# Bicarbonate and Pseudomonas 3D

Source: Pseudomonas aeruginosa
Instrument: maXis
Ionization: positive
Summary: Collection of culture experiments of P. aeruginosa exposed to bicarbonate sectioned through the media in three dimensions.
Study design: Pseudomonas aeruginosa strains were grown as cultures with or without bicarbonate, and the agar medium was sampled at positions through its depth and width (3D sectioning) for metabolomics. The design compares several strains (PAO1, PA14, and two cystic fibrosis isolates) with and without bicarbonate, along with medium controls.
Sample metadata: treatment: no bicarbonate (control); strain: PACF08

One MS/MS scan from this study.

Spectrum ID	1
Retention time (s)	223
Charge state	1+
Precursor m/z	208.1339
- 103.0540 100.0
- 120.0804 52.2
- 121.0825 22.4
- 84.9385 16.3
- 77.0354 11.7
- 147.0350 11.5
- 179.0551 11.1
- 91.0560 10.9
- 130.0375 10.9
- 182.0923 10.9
The ion is C12H18NO2+. (p = 0.99).
Annotated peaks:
- 103.0540: C8H7+
- 120.0804: C8H10N+
